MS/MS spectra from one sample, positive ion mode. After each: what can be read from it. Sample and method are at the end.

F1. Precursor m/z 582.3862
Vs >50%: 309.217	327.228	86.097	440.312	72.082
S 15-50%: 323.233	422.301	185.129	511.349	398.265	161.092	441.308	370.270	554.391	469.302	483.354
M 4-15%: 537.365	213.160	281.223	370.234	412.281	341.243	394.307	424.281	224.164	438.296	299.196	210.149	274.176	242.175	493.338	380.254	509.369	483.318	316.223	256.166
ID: Likely formula C29H51N5O7 ([M+H]+, ion C29H52N5O7+). Confidence 1.00. Eluted at 41.8 min.
Peak assignments: 72.082: C4H10N+; 86.097: C5H12N+; 161.092: C6H13N2O3+; 185.129: C9H17N2O2+; 210.149: C12H20NO2+; 213.160: C11H21N2O2+; 224.164: C13H22NO2+; 242.175: C13H24NO3+; 256.166: C12H22N3O3+; 274.176: C12H24N3O4+; 281.223: C16H29N2O2+; 316.223: C15H30N3O4+; 370.234: C18H32N3O5+; 370.270: C19H36N3O4+; 380.254: C20H34N3O4+; 394.307: C22H40N3O3+; 398.265: C20H36N3O5+; 412.281: C21H38N3O5+; 422.301: C23H40N3O4+; 424.281: C22H38N3O5+; 438.296: C23H40N3O5+; 440.312: C23H42N3O5+; 441.308: C22H41N4O5+; 469.302: C23H41N4O6+; 483.318: C24H43N4O6+ loss of C5H9NO; 483.354: C25H47N4O5+ loss of C4H5NO2; 493.338: C26H45N4O5+ loss of C3H7NO2; 511.349: C26H47N4O6+ loss of C3H5NO; 537.365: C28H49N4O6+ loss of CH3NO; 554.391: C28H52N5O6+ loss of CO

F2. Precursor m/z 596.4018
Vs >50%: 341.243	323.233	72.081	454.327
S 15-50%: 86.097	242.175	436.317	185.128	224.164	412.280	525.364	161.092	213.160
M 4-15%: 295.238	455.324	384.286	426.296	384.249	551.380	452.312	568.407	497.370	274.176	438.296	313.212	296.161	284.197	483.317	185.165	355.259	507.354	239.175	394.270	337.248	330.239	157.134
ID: Likely formula C30H53N5O7 ([M+H]+, ion C30H54N5O7+). Confidence 1.00. Eluted at 41.9 min.
Peak assignments: 72.081: C4H10N+; 86.097: C5H12N+; 157.134: C8H17N2O+; 161.092: C6H13N2O3+; 185.128: C9H17N2O2+; 185.165: C10H21N2O+; 213.160: C11H21N2O2+; 224.164: C13H22NO2+; 239.175: C13H23N2O2+; 242.175: C13H24NO3+; 274.176: C12H24N3O4+; 284.197: C14H26N3O3+; 296.161: C14H22N3O4+; 330.239: C16H32N3O4+; 384.249: C19H34N3O5+; 384.286: C20H38N3O4+; 394.270: C21H36N3O4+; 412.280: C21H38N3O5+; 426.296: C22H40N3O5+; 436.317: C24H42N3O4+; 438.296: C23H40N3O5+; 452.312: C24H42N3O5+; 454.327: C24H44N3O5+; 455.324: C23H43N4O5+; 483.317: C24H43N4O6+; 497.370: C26H49N4O5+ loss of C4H5NO2; 507.354: C27H47N4O5+ loss of C3H7NO2; 525.364: C27H49N4O6+ loss of C3H5NO; 551.380: C29H51N4O6+ loss of CH3NO; 568.407: C29H54N5O6+ loss of CO

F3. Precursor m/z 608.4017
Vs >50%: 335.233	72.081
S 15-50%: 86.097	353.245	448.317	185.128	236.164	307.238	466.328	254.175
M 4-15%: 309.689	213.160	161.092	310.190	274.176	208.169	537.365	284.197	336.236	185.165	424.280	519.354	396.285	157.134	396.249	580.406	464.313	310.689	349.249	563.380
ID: Likely formula C31H53N5O7 ([M+H]+, ion C31H54N5O7+). Confidence 0.99. Eluted at 41.9 min.
Peak assignments: 72.081: C4H10N+; 86.097: C5H12N+; 157.134: C8H17N2O+; 161.092: C6H13N2O3+; 185.128: C9H17N2O2+; 185.165: C10H21N2O+; 208.169: C13H22NO+; 213.160: C11H21N2O2+; 236.164: C14H22NO2+; 274.176: C12H24N3O4+; 284.197: C14H26N3O3+; 353.245: C19H33N2O4+; 396.249: C20H34N3O5+; 396.285: C21H38N3O4+; 424.280: C22H38N3O5+; 448.317: C25H42N3O4+; 464.313: C25H42N3O5+; 466.328: C25H44N3O5+; 519.354: C28H47N4O5+ loss of C3H7NO2; 537.365: C28H49N4O6+ loss of C3H5NO; 563.380: C30H51N4O6+ loss of CH3NO; 580.406: C30H54N5O6+ loss of CO

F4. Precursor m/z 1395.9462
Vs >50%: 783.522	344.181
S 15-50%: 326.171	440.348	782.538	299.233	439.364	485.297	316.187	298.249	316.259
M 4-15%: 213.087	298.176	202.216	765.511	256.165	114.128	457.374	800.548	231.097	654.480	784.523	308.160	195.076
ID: Not annotated. Eluted at 42.2 min.

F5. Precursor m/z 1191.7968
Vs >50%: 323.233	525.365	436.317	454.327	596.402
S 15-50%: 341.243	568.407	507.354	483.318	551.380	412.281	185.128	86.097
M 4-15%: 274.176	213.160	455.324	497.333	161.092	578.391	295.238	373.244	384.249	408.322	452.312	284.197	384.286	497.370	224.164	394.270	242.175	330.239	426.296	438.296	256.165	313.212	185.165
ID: The ion is C60H107N10O14+. Confidence 0.98. Eluted at 42.3 min.
Peak assignments: 86.097: C5H12N+; 161.092: C6H13N2O3+; 185.128: C9H17N2O2+; 185.165: C10H21N2O+; 213.160: C11H21N2O2+; 224.164: C13H22NO2+; 284.197: C14H26N3O3+

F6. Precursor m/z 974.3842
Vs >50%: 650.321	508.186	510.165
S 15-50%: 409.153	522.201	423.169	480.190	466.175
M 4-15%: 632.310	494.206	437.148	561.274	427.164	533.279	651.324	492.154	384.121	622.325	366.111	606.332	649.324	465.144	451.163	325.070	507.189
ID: Unknown. Eluted at 42.3 min.

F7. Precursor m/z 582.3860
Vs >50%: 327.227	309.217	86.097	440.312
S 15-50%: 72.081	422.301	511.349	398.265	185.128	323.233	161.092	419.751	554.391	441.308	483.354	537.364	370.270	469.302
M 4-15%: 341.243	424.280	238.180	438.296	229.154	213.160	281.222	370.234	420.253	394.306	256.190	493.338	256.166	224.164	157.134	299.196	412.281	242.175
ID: Likely formula C29H51N5O7 ([M+H]+, ion C29H52N5O7+). Confidence 1.00. Eluted at 42.4 min.
Peak assignments: 72.081: C4H10N+; 86.097: C5H12N+; 157.134: C8H17N2O+; 161.092: C6H13N2O3+; 185.128: C9H17N2O2+; 213.160: C11H21N2O2+; 224.164: C13H22NO2+; 238.180: C12H22N4O+•; 256.166: C12H22N3O3+; 281.222: C16H29N2O2+; 370.234: C18H32N3O5+; 370.270: C19H36N3O4+; 394.306: C22H40N3O3+; 398.265: C20H36N3O5+; 412.281: C21H38N3O5+; 420.253: C27H34NO3+; 422.301: C23H40N3O4+; 424.280: C22H38N3O5+; 438.296: C23H40N3O5+; 440.312: C23H42N3O5+; 441.308: C22H41N4O5+; 469.302: C23H41N4O6+; 483.354: C25H47N4O5+ loss of C4H5NO2; 493.338: C26H45N4O5+ loss of C3H7NO2; 511.349: C26H47N4O6+ loss of C3H5NO; 537.364: C28H49N4O6+ loss of CH3NO; 554.391: C28H52N5O6+ loss of CO

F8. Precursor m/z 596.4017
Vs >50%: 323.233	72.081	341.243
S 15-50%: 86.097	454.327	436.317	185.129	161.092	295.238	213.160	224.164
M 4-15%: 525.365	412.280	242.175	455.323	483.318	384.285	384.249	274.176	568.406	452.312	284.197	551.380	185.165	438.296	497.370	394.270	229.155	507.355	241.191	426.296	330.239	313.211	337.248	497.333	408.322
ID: Likely formula C30H53N5O7 ([M+H]+, ion C30H54N5O7+). Confidence 1.00. Eluted at 42.4 min.
Peak assignments: 72.081: C4H10N+; 86.097: C5H12N+; 161.092: C6H13N2O3+; 185.129: C9H17N2O2+; 185.165: C10H21N2O+; 213.160: C11H21N2O2+; 224.164: C13H22NO2+; 229.155: C11H21N2O3+; 241.191: C13H25N2O2+; 242.175: C13H24NO3+; 274.176: C12H24N3O4+; 284.197: C14H26N3O3+; 330.239: C16H32N3O4+; 384.249: C19H34N3O5+; 384.285: C20H38N3O4+; 394.270: C21H36N3O4+; 408.322: C23H42N3O3+; 412.280: C21H38N3O5+; 426.296: C22H40N3O5+; 436.317: C24H42N3O4+; 438.296: C23H40N3O5+; 452.312: C24H42N3O5+; 454.327: C24H44N3O5+; 455.323: C23H43N4O5+; 483.318: C24H43N4O6+; 497.333: C25H45N4O6+ loss of C5H9NO; 497.370: C26H49N4O5+ loss of C4H5NO2; 507.355: C27H47N4O5+ loss of C3H7NO2; 525.365: C27H49N4O6+ loss of C3H5NO; 551.380: C29H51N4O6+ loss of CH3NO; 568.406: C29H54N5O6+ loss of CO

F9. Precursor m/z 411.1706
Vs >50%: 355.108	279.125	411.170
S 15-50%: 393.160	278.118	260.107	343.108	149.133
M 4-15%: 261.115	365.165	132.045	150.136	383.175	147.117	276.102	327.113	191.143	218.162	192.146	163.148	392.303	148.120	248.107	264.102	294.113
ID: Likely formula C26H22N2O3 ([M+H]+, ion C26H23N2O3+). Confidence 0.85. Eluted at 42.4 min.
Peak assignments: 132.045: C8H6NO+; 147.117: C11H15+; 248.107: C17H14NO+; 260.107: C18H14NO+; 261.115: C18H15NO+•; 264.102: C17H14NO2+; 276.102: C18H14NO2+; 278.118: C18H16NO2+; 279.125: C18H17NO2+•; 294.113: C18H16NO3+; 327.113: C21H15N2O2+ loss of C5H8O; 343.108: C21H15N2O3+ loss of C5H8; 355.108: C22H15N2O3+ loss of C4H8; 365.165: C25H21N2O+ loss of CH2O2; 383.175: C25H23N2O2+ loss of CO; 393.160: C26H21N2O2+ loss of H2O; 411.170: C26H23N2O3+ (precursor)

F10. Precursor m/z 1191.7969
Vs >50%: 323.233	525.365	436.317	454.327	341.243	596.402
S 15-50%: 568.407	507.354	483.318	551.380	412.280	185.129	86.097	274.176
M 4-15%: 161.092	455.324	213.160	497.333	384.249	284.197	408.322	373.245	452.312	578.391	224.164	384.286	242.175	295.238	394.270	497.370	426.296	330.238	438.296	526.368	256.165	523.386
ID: The ion is C60H107N10O14+. Confidence 0.98. Eluted at 42.6 min.
Peak assignments: 86.097: C5H12N+; 161.092: C6H13N2O3+; 185.129: C9H17N2O2+; 213.160: C11H21N2O2+; 224.164: C13H22NO2+; 242.175: C13H24NO3+; 274.176: C12H24N3O4+; 284.197: C14H26N3O3+; 295.238: C17H31N2O2+; 373.245: C17H33N4O5+

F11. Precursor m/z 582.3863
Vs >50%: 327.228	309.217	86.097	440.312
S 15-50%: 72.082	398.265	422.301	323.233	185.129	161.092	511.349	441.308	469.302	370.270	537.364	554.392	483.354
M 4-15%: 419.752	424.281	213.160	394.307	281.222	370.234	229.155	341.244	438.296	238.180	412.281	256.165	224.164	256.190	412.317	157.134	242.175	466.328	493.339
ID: Likely formula C29H51N5O7 ([M+H]+, ion C29H52N5O7+). Class: Peptidomimetics. Confidence 1.00. Eluted at 42.6 min.
Peak assignments: 72.082: C4H10N+; 86.097: C5H12N+; 157.134: C8H17N2O+; 161.092: C6H13N2O3+; 185.129: C9H17N2O2+; 213.160: C11H21N2O2+; 224.164: C13H22NO2+; 229.155: C11H21N2O3+; 238.180: C14H24NO2+; 256.165: C12H22N3O3+; 281.222: C16H29N2O2+; 309.217: C17H29N2O3+; 323.233: C18H31N2O3+; 341.244: C18H33N2O4+; 370.234: C18H32N3O5+; 370.270: C19H36N3O4+; 394.307: C22H40N3O3+; 398.265: C20H36N3O5+; 412.281: C21H38N3O5+; 412.317: C22H42N3O4+; 422.301: C23H40N3O4+; 424.281: C22H38N3O5+; 438.296: C23H40N3O5+; 440.312: C23H42N3O5+; 441.308: C22H41N4O5+; 466.328: C25H44N3O5+; 469.302: C23H41N4O6+; 483.354: C25H47N4O5+ loss of C4H5NO2; 493.339: C26H45N4O5+ loss of C3H7NO2; 511.349: C26H47N4O6+ loss of C3H5NO; 537.364: C28H49N4O6+ loss of CH3NO; 554.392: C28H52N5O6+ loss of CO

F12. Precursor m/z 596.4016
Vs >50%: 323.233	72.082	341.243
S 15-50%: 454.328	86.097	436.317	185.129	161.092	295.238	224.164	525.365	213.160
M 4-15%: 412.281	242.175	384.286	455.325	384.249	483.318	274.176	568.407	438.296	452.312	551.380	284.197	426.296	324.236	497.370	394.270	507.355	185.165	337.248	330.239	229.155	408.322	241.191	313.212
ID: Likely formula C30H53N5O7 ([M+H]+, ion C30H54N5O7+). Class: Peptidomimetics. Confidence 1.00. Eluted at 42.7 min.
Peak assignments: 72.082: C4H10N+; 86.097: C5H12N+; 161.092: C6H13N2O3+; 185.129: C9H17N2O2+; 185.165: C10H21N2O+; 213.160: C11H21N2O2+; 224.164: C13H22NO2+; 229.155: C11H21N2O3+; 241.191: C13H25N2O2+; 242.175: C13H24NO3+; 274.176: C12H24N3O4+; 284.197: C14H26N3O3+; 295.238: C17H31N2O2+; 330.239: C16H32N3O4+; 384.249: C19H34N3O5+; 384.286: C20H38N3O4+; 394.270: C21H36N3O4+; 408.322: C23H42N3O3+; 412.281: C21H38N3O5+; 426.296: C22H40N3O5+; 436.317: C24H42N3O4+; 438.296: C23H40N3O5+; 452.312: C24H42N3O5+; 454.328: C24H44N3O5+; 455.325: C23H43N4O5+; 483.318: C24H43N4O6+; 497.370: C26H49N4O5+ loss of C4H5NO2; 507.355: C27H47N4O5+ loss of C3H7NO2; 525.365: C27H49N4O6+ loss of C3H5NO; 551.380: C29H51N4O6+ loss of CH3NO; 568.407: C29H54N5O6+ loss of CO

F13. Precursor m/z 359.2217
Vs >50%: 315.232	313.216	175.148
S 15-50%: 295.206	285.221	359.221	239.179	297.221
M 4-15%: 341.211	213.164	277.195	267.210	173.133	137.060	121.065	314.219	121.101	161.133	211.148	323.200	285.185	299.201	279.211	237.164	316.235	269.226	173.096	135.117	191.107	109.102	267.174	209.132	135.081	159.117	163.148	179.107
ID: The ion is C22H31O4+. Confidence 1.00. Eluted at 42.7 min.
Peak assignments: 109.102: C8H13+; 121.065: C8H9O+; 121.101: C9H13+; 135.081: C9H11O+; 135.117: C10H15+; 137.060: C8H9O2+; 159.117: C12H15+; 161.133: C12H17+; 163.148: C12H19+; 173.096: C12H13O+; 173.133: C13H17+; 175.148: C13H19+; 179.107: C11H15O2+; 191.107: C12H15O2+; 209.132: C16H17+; 211.148: C16H19+; 213.164: C16H21+; 237.164: C18H21+; 239.179: C18H23+; 267.174: C19H23O+ loss of C3H8O3; 267.210: C20H27+ loss of C2H4O4; 269.226: C20H29+ loss of C2H2O4; 277.195: C21H25+ loss of CH6O4; 279.211: C21H27+ loss of CH4O4; 285.185: C19H25O2+ loss of C3H6O2; 285.221: C20H29O+ loss of C2H2O3; 295.206: C21H27O+ loss of CH2O2 + H2O; 297.221: C21H29O+ loss of CH2O3; 299.201: C20H27O2+ loss of C2H4O2; 313.216: C21H29O2+ loss of CH2O2; 315.232: C21H31O2+ loss of CO2; 323.200: C22H27O2+ loss of 2 H2O; 341.211: C22H29O3+ loss of H2O; 359.221: C22H31O4+ (precursor)

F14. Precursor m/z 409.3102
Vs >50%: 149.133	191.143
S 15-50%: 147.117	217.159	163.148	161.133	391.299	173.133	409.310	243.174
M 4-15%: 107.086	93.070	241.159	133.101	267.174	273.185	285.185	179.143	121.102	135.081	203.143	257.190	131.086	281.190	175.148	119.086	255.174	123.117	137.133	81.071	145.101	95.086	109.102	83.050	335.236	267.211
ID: The ion is C28H41O2+. Confidence 0.99. Eluted at 42.7 min.
Peak assignments: 81.071: C6H9+; 83.050: C5H7O+; 93.070: C7H9+; 95.086: C7H11+; 107.086: C8H11+; 109.102: C8H13+; 119.086: C9H11+; 121.102: C9H13+; 123.117: C9H15+; 131.086: C10H11+; 133.101: C10H13+; 135.081: C9H11O+; 137.133: C10H17+; 145.101: C11H13+; 147.117: C11H15+; 149.133: C11H17+; 161.133: C12H17+; 163.148: C12H19+; 173.133: C13H17+; 175.148: C13H19+; 179.143: C12H19O+; 191.143: C13H19O+; 203.143: C14H19O+; 217.159: C15H21O+; 241.159: C17H21O+; 243.174: C17H23O+; 255.174: C18H23O+; 257.190: C18H25O+; 267.174: C19H23O+; 267.211: C20H27+; 273.185: C18H25O2+; 281.190: C20H25O+; 285.185: C19H25O2+; 391.299: C28H39O+ loss of H2O; 409.310: C28H41O2+ (precursor)

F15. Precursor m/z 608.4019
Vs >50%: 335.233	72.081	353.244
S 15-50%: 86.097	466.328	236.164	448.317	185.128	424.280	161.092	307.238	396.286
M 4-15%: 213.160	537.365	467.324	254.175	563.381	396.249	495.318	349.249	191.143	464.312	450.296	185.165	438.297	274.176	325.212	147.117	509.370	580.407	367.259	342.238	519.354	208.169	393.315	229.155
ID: Likely formula C31H53N5O7 ([M+H]+, ion C31H54N5O7+). Class: Peptidomimetics. Confidence 0.99. Eluted at 42.7 min.
Peak assignments: 72.081: C4H10N+; 86.097: C5H12N+; 147.117: C11H15+; 161.092: C6H13N2O3+; 185.128: C9H17N2O2+; 185.165: C10H21N2O+; 191.143: C13H19O+; 208.169: C13H22NO+; 213.160: C11H21N2O2+; 229.155: C11H21N2O3+; 236.164: C14H22NO2+; 254.175: C14H24NO3+; 274.176: C12H24N3O4+; 307.238: C18H31N2O2+; 325.212: C17H29N2O4+; 335.233: C19H31N2O3+; 349.249: C20H33N2O3+; 353.244: C19H33N2O4+; 396.249: C20H34N3O5+; 396.286: C21H38N3O4+; 424.280: C22H38N3O5+; 438.297: C23H40N3O5+; 448.317: C25H42N3O4+; 450.296: C24H40N3O5+; 464.312: C25H42N3O5+; 466.328: C25H44N3O5+; 467.324: C24H43N4O5+; 495.318: C25H43N4O6+; 509.370: C27H49N4O5+ loss of C4H5NO2; 519.354: C28H47N4O5+ loss of C3H7NO2; 537.365: C28H49N4O6+ loss of C3H5NO; 563.381: C30H51N4O6+ loss of CH3NO; 580.407: C30H54N5O6+ loss of CO

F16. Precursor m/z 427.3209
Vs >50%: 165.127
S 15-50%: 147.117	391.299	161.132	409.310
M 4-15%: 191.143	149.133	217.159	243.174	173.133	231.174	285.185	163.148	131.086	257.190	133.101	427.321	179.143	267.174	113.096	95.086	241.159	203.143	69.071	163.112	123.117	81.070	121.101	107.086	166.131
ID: The ion is C28H43O3+. Confidence 1.00. Eluted at 42.8 min.
Peak assignments: 69.071: C5H9+; 81.070: C6H9+; 95.086: C7H11+; 107.086: C8H11+; 113.096: C7H13O+; 121.101: C9H13+; 123.117: C9H15+; 131.086: C10H11+; 133.101: C10H13+; 147.117: C11H15+; 149.133: C11H17+; 161.132: C12H17+; 163.112: C11H15O+; 163.148: C12H19+; 165.127: C11H17O+; 173.133: C13H17+; 179.143: C12H19O+; 191.143: C13H19O+; 203.143: C14H19O+; 217.159: C15H21O+; 231.174: C16H23O+; 241.159: C17H21O+; 243.174: C17H23O+; 257.190: C18H25O+; 267.174: C19H23O+; 285.185: C19H25O2+; 391.299: C28H39O+ loss of 2 H2O; 409.310: C28H41O2+ loss of H2O; 427.321: C28H43O3+ (precursor)

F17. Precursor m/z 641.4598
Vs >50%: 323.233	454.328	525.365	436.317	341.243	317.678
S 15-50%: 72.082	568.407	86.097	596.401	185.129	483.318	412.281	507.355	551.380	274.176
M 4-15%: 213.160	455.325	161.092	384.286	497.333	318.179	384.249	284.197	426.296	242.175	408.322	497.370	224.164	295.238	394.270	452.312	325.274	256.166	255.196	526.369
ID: Likely formula C32H57N5O7 ([M+NH4]+, ion C32H61N6O7+). Confidence 0.99. Eluted at 42.8 min.
Peak assignments: 72.082: C4H10N+; 86.097: C5H12N+; 161.092: C6H13N2O3+; 185.129: C9H17N2O2+; 213.160: C11H21N2O2+; 224.164: C13H22NO2+; 242.175: C13H24NO3+; 255.196: C15H27O3+; 256.166: C12H22N3O3+; 274.176: C12H24N3O4+; 284.197: C14H26N3O3+; 325.274: C20H37O3+; 341.243: C18H33N2O4+; 394.270: C21H36N3O4+; 455.325: C23H43N4O5+; 483.318: C24H43N4O6+; 497.333: C25H45N4O6+; 497.370: C26H49N4O5+; 507.355: C27H47N4O5+; 525.365: C27H49N4O6+; 551.380: C29H51N4O6+ loss of C3H10N2O; 568.407: C29H54N5O6+ loss of C3H7NO; 596.401: C30H54N5O7+ loss of C2H7N

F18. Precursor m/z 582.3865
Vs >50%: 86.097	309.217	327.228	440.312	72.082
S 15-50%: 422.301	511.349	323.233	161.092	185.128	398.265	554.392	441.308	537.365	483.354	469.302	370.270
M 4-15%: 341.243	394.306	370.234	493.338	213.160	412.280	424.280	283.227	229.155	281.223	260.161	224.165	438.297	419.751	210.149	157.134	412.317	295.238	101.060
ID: Likely formula C29H51N5O7 ([M+H]+, ion C29H52N5O7+). Confidence 1.00. Eluted at 42.9 min.
Peak assignments: 72.082: C4H10N+; 86.097: C5H12N+; 101.060: C5H9O2+; 157.134: C8H17N2O+; 161.092: C6H13N2O3+; 185.128: C9H17N2O2+; 210.149: C12H20NO2+; 213.160: C11H21N2O2+; 224.165: C13H22NO2+; 229.155: C11H21N2O3+; 260.161: C11H22N3O4+; 281.223: C16H29N2O2+; 283.227: C17H31O3+; 295.238: C17H31N2O2+; 309.217: C17H29N2O3+; 370.234: C18H32N3O5+; 370.270: C19H36N3O4+; 394.306: C22H40N3O3+; 398.265: C20H36N3O5+; 412.280: C21H38N3O5+; 412.317: C22H42N3O4+; 422.301: C23H40N3O4+; 424.280: C22H38N3O5+; 438.297: C23H40N3O5+; 440.312: C23H42N3O5+; 441.308: C22H41N4O5+; 469.302: C23H41N4O6+; 483.354: C25H47N4O5+ loss of C4H5NO2; 493.338: C26H45N4O5+ loss of C3H7NO2; 511.349: C26H47N4O6+ loss of C3H5NO; 537.365: C28H49N4O6+ loss of CH3NO; 554.392: C28H52N5O6+ loss of CO

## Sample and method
Source: Aspergillus nidulans
Instrument: Q Exactive
Study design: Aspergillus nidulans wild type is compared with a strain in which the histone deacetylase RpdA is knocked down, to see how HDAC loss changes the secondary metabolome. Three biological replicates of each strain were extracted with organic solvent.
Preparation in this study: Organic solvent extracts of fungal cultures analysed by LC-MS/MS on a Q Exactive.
This injection: extract: organic solvent extract; strain: FGSC A4; genotype: wild type
Dataset: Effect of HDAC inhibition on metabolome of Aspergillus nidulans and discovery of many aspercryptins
